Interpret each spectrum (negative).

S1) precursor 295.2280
59.014 (4.3)(C2H3O2-) 98.956 (3.4) 171.103 (50.0)(C9H15O3-) 277.218 (78.8)(C18H29O2-) 295.228 (100.0)(precursor)
ID: The ion is C18H31O3-. Likely class: Fatty Acyls. CE 27.5.

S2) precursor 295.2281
59.014 (0.9) 83.050 (0.6) 92.118 (0.6) 127.113 (0.7)(C8H15O-) 130.970 (0.5) 141.129 (9.8)(C9H17O-) 155.144 (3.6)(C10H19O-) 249.223 (10.2)(C17H29O-) 277.217 (1.1)(C18H29O2-) 295.228 (100.0)(precursor)
ID: [M-H]- of FA 18:2;O, C18H32O3; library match, given at the level the spectrum supports. CE 27.5.

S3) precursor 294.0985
69.035 (8.0)(C4H5O-) 72.009 (14.6)(C2H2NO2-) 82.030 (71.7)(C4H4NO-) 84.046 (2.2) 85.030 (33.6)(C4H5O2-) 91.055 (6.7)(C7H7-) 100.040 (26.2)(C4H6NO2-) 101.024 (24.7)(C4H5O3-) 113.025 (4.1)(C5H5O3-) 118.066 (2.5) 129.019 (88.4)(C5H5O4-) 147.045 (46.8)(C9H7O2-) 164.072 (100.0)(C9H10NO2-) 276.088 (33.9)(C14H14NO5-) 294.098 (25.7)(precursor)
ID: The ion is C14H16NO6-. Likely class: Carboxylic acids and derivatives. CE 27.5.

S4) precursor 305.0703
59.014 (41.2)(C2H3O2-) 79.957 (2.4) 96.960 (100.0)(HO4S-) 225.113 (23.1)(C12H17O4-) 305.070 (66.3)(precursor)
ID: C12H17O7S-; most likely C12H18O7S as [M-H]-. No structure assigned. CE 27.5.
Chance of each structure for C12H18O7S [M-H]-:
  Sulfo jasmonate, O=C(O)CC1CCC(=O)C1CC=CCCOS(=O)(=O)O (30%)
  CC(C=CCC1C(=O)CCC1CC(=O)O)OS(=O)(=O)O (7%)
  other (63%)

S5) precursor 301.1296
58.006 (23.7) 59.014 (100.0)(C2H3O2-) 61.988 (13.4) 73.030 (28.9)(C3H5O2-) 81.035 (5.7)(C5H5O-) 84.022 (22.9) 85.030 (52.9)(C4H5O2-) 99.045 (17.0)(C5H7O2-) 135.082 (13.8)(C9H11O-) 139.076 (7.0)(C8H11O2-) 153.093 (21.1)(C9H13O2-) 161.097 (16.1)(C11H13O-) 177.128 (8.1)(C12H17O-) 179.107 (3.1) 197.082 (9.6)(C10H13O4-) 221.118 (6.0)(C13H17O3-) 223.098 (4.5) 239.092 (6.7)(C12H15O5-) 239.129 (8.8)(C13H19O4-) 257.139 (6.6)(C13H21O5-) 283.119 (8.0)(C14H19O6-) 301.129 (88.3)(precursor)
ID: The ion is C14H21O7-. CE 27.5.

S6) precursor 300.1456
58.030 (25.5)(C2H4NO-) 59.014 (6.0)(C2H3O2-) 71.014 (11.9)(C3H3O2-) 88.040 (100.0)(C3H6NO2-) 114.020 (3.7) 115.004 (13.7)(C4H3O4-) 130.051 (14.7)(C5H8NO3-) 132.030 (9.9)(C4H6NO4-) 174.041 (4.6)(C6H8NO5-) 184.134 (2.3) 185.118 (3.7) 300.146 (43.7)(precursor)
ID: C14H22NO6-; most likely C14H23NO6 as [M-H]-. No structure assigned. Likely class: Carboxylic acids and derivatives. CE 27.5.

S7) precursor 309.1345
59.014 (100.0)(C2H3O2-) 161.134 (4.6)(C12H17-) 205.124 (37.6)(C13H17O2-)
ID: C16H21O6-; most likely C16H22O6 as [M-H]-. No structure assigned. CE 27.5.

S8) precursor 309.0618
55.019 (9.4)(C3H3O-) 59.014 (10.5)(C2H3O2-) 71.014 (7.4)(C3H3O2-) 72.993 (8.7)(C2HO3-) 73.029 (40.8)(C3H5O2-) 83.014 (14.2)(C4H3O2-) 93.034 (2.1) 99.009 (11.5)(C4H3O3-) 101.024 (44.0)(C4H5O3-) 119.050 (100.0)(C8H7O-) 127.004 (2.1) 128.035 (8.8) 145.014 (7.7)(C5H5O5-) 161.082 (4.1) 163.040 (88.1)(C9H7O3-) 180.067 (5.8)
ID: C14H13O8-; most likely C14H14O8 as [M-H]-. No structure assigned. Likely class: Cinnamic acids and derivatives. CE 27.5.
Chance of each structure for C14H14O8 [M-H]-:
  Mono-trans-p-coumaroylmesotartaric acid, O=C(O)CC(O)C(OC(=O)C=Cc1ccc(O)cc1)C(=O)O (19%)
  O=C(O)CC(O)(COC(=O)C=Cc1ccc(O)cc1)C(=O)O (6%)
  other (75%)

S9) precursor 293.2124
93.962 (0.8) 131.006 (0.8) 136.038 (0.8) 179.143 (0.9)(C12H19O-) 184.911 (0.8) 195.139 (14.1)(C12H19O2-) 205.124 (1.3) 223.134 (10.9)(C13H19O3-) 256.132 (5.1) 275.202 (9.3)(C18H27O2-) 293.213 (100.0)(precursor)
ID: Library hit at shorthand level: FA 18:3;O | C18H30O3 | [M-H]-. The places of the oxygens and of any double bond are not determined. Class: fatty acid. CE 27.5.

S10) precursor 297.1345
59.014 (3.3) 72.993 (13.0)(C2HO3-) 75.009 (100.0)(C2H3O3-) 124.023 (6.6) 179.108 (3.1) 206.095 (6.3) 221.119 (10.1)(C13H17O3-) 261.088 (2.3) 297.135 (64.6)(precursor)
ID: C15H21O6-; most likely C15H22O6 as [M-H]-. No structure assigned. CE 27.5.

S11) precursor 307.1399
55.019 (1.3) 59.014 (49.4)(C2H3O2-) 71.014 (17.8)(C3H3O2-) 83.014 (1.9) 85.030 (6.3)(C4H5O2-) 89.024 (21.2)(C3H5O3-) 95.014 (1.8) 99.082 (25.9)(C6H11O-) 101.025 (12.3)(C4H5O3-) 113.024 (7.8)(C5H5O3-) 119.035 (7.2)(C4H7O4-) 127.076 (3.5)(C7H11O2-) 129.092 (1.9) 145.087 (64.7)(C7H13O3-) 307.140 (100.0)(precursor)
ID: C13H23O8-; most likely C13H24O8 as [M-H]-. No structure assigned. Likely class: Fatty Acyls. CE 27.5.

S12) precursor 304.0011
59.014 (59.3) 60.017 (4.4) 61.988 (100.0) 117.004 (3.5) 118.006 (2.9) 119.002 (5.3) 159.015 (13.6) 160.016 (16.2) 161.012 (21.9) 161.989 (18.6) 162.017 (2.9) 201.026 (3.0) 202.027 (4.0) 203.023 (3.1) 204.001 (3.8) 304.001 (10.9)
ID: Not annotated. CE 27.5.

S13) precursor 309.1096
72.009 (7.7) 74.025 (4.8) 82.030 (3.5) 84.046 (3.4) 93.035 (5.9)(C6H5O-) 101.072 (3.1)(C4H9N2O-) 109.041 (6.5)(C5H5N2O-) 119.050 (21.4)(C8H7O-) 123.056 (3.7)(C6H7N2O-) 127.051 (21.9)(C5H7N2O2-) 128.035 (100.0)(C5H6NO3-) 141.067 (4.2)(C6H9N2O2-) 163.040 (16.6)(C9H7O3-) 167.047 (12.1)(C7H7N2O3-) 180.067 (67.0)(C9H10NO3-) 247.109 (4.1)(C13H15N2O3-) 291.099 (20.2)(C14H15N2O5-) 309.110 (10.2)(precursor)
ID: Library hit: Glutamyltyrosine; C14H18N2O6; [M-H]-; NC(CCC(O)=NC(Cc1ccc(O)cc1)C(=O)O)C(=O)O. Belongs to Organic acids and derivatives / Carboxylic acids and derivatives. CE 27.5.

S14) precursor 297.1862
116.929 (2.5) 121.066 (100.0)(C8H9O-) 163.113 (92.0)(C11H15O-) 183.012 (2.8) 297.186 (62.5)(precursor)
ID: C20H25O2-; most likely C20H26O2 as [M-H]-. No structure assigned. Likely class: Benzene and substituted derivatives. CE 27.5.
Chance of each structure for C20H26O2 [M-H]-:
  Cc1cc(C)c(O)c(Cc2cc(C)cc(C(C)(C)C)c2O)c1 (12%)
  other (88%)

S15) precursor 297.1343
55.019 (6.0)(C3H3O-) 57.035 (45.6)(C3H5O-) 81.035 (5.3)(C5H5O-) 83.014 (75.9)(C4H3O2-) 85.029 (9.8)(C4H5O2-) 95.050 (8.7)(C6H7O-) 101.024 (55.2)(C4H5O3-) 121.066 (9.0)(C8H9O-) 135.082 (27.7)(C9H11O-) 137.097 (29.3)(C9H13O-) 149.097 (8.2)(C10H13O-) 151.076 (21.8)(C9H11O2-) 161.060 (5.3)(C10H9O2-) 161.097 (6.9)(C11H13O-) 177.092 (56.9)(C11H13O2-) 179.071 (18.0)(C10H11O3-) 187.077 (15.8)(C12H11O2-) 202.100 (15.3)(C13H14O2-•) 217.123 (29.4)(C14H17O2-) 235.134 (100.0)(C14H19O3-) 279.124 (9.0)(C15H19O5-) 297.134 (66.3)(precursor)
ID: C15H21O6-; most likely C15H22O6 as [M-H]-. No structure assigned. CE 27.5.

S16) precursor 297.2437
59.014 (0.5)(C2H3O2-) 92.124 (0.6) 116.928 (1.1) 155.145 (1.2)(C10H19O-) 183.012 (0.5) 183.139 (1.2)(C11H19O2-) 199.134 (2.9)(C11H19O3-) 251.239 (0.5) 253.253 (0.5)(C17H33O-) 279.233 (4.5)(C18H31O2-) 295.229 (0.5) 297.244 (100.0)(precursor)
ID: The ion is C18H33O3-. Likely class: Fatty Acyls. CE 27.5.

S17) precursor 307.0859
59.014 (11.3)(C2H3O2-) 96.960 (100.0)(HO4S-) 227.129 (19.1)(C12H19O4-) 307.086 (53.0)(precursor)
ID: The ion is C12H19O7S-. CE 27.5.

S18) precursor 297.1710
57.035 (3.4) 59.014 (23.0)(C2H3O2-) 73.029 (3.8) 83.050 (4.7)(C5H7O-) 92.123 (12.3) 134.074 (5.3) 135.047 (3.4) 149.097 (59.5)(C10H13O-) 165.092 (7.9)(C10H13O2-) 167.108 (95.9)(C10H15O2-) 170.059 (7.4) 193.087 (40.0)(C11H13O3-) 209.118 (4.3)(C12H17O3-) 211.098 (100.0)(C11H15O4-)
ID: C16H25O5-; most likely C16H26O5 as [M-H]-. No structure assigned. CE 27.5.

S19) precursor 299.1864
57.034 (10.0)(C3H5O-) 58.006 (1.9) 59.014 (27.4)(C2H3O2-) 73.894 (1.7) 87.045 (13.3)(C4H7O2-) 92.117 (6.4) 111.082 (1.9)(C7H11O-) 149.133 (1.7)(C11H17-) 150.030 (1.8) 167.107 (14.9)(C10H15O2-) 167.169 (1.8) 169.087 (3.2)(C9H13O3-) 174.993 (3.6) 193.123 (24.6)(C12H17O2-) 211.134 (34.8)(C12H19O3-) 217.003 (8.1) 263.164 (7.2)(C16H23O3-) 281.176 (4.4)(C16H25O4-) 299.186 (100.0)(precursor)
ID: C16H27O5-; most likely C16H28O5 as [M-H]-. No structure assigned. CE 27.5.

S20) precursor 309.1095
72.009 (5.6) 74.025 (3.5) 84.045 (2.9) 93.034 (6.3)(C6H5O-) 109.041 (6.3)(C5H5N2O-) 119.050 (19.5)(C8H7O-) 123.057 (3.8)(C6H7N2O-) 127.051 (20.9)(C5H7N2O2-) 128.035 (100.0)(C5H6NO3-) 141.067 (3.1)(C6H9N2O2-) 163.040 (18.5)(C9H7O3-) 167.046 (12.7)(C7H7N2O3-) 180.067 (53.9)(C9H10NO3-) 247.109 (3.5)(C13H15N2O3-) 291.099 (19.4)(C14H15N2O5-) 309.110 (12.0)(precursor)
ID: Level 2: Glutamyltyrosine | C14H18N2O6 | [M-H]- | C(CC(O)=NC(Cc1ccc(O)cc1)C(=O)O)C(N)C(=O)O. CE 27.5.

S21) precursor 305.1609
59.014 (100.0)(C2H3O2-) 71.014 (5.4)(C3H3O2-) 73.029 (3.0) 85.029 (4.4)(C4H5O2-) 96.960 (12.9) 101.024 (7.2)(C4H5O3-) 113.025 (2.4) 161.046 (2.0) 225.113 (2.9) 263.150 (6.9)(C12H23O6-)
ID: The ion is C14H25O7-. Likely class: Fatty Acyls. CE 27.5.

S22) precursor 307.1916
58.030 (27.4) 59.014 (8.3)(C2H3O2-) 59.033 (6.0) 60.034 (3.9) 71.050 (4.2)(C4H7O-) 81.034 (3.8) 109.066 (16.0)(C7H9O-) 111.045 (5.2)(C6H7O2-) 127.077 (4.3)(C7H11O2-) 168.139 (17.0) 169.143 (22.8) 170.146 (17.6) 171.147 (4.6) 195.139 (7.7)(C12H19O2-) 245.191 (5.1)(C17H25O-) 289.181 (100.0)(C18H25O3-) 307.192 (6.2)(precursor)
ID: C18H27O4-; most likely C18H28O4 as [M-H]-. No structure assigned. CE 27.5.
Chance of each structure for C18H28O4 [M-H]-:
  8-[2-oxo-5-[(E)-3-oxopent-1-enyl]cyclopentyl]octanoic acid, CCC(=O)C=CC1CCC(=O)C1CCCCCCCC(=O)O (20%)
  other (80%)

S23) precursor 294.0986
69.035 (6.9)(C4H5O-) 72.009 (12.2)(C2H2NO2-) 82.030 (68.7)(C4H4NO-) 85.030 (42.2)(C4H5O2-) 91.055 (4.7)(C7H7-) 100.040 (27.5)(C4H6NO2-) 101.024 (26.6)(C4H5O3-) 113.025 (2.3) 118.066 (4.8)(C8H8N-) 129.019 (80.2)(C5H5O4-) 147.045 (46.9)(C9H7O2-) 164.072 (100.0)(C9H10NO2-) 232.097 (4.4)(C13H14NO3-) 276.088 (43.0)(C14H14NO5-) 294.099 (20.6)(precursor)
ID: The ion is C14H16NO6-. Likely class: Carboxylic acids and derivatives. CE 27.5.

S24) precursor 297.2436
57.035 (6.1)(C3H5O-) 59.014 (2.3)(C2H3O2-) 71.050 (6.9)(C4H7O-) 82.993 (0.6) 85.066 (3.4)(C5H9O-) 87.045 (0.7)(C4H7O2-) 116.929 (0.7) 130.126 (0.6) 143.918 (0.6) 209.192 (1.1) 251.239 (3.3)(C17H31O-) 253.252 (0.8) 279.234 (0.9) 297.244 (100.0)(precursor)
ID: The ion is C18H33O3-. CE 27.5.

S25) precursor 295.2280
59.014 (4.8)(C2H3O2-) 209.155 (16.6)(C13H21O2-) 223.171 (49.9)(C14H23O2-) 277.217 (42.3)(C18H29O2-) 295.228 (100.0)(precursor)
ID: The ion is C18H31O3-. CE 27.5.

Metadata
Study organism: Glycine max
MS platform: Q Exactive
Title: Reference metabolome of Glycine max, several tissues, redundant spectra removed
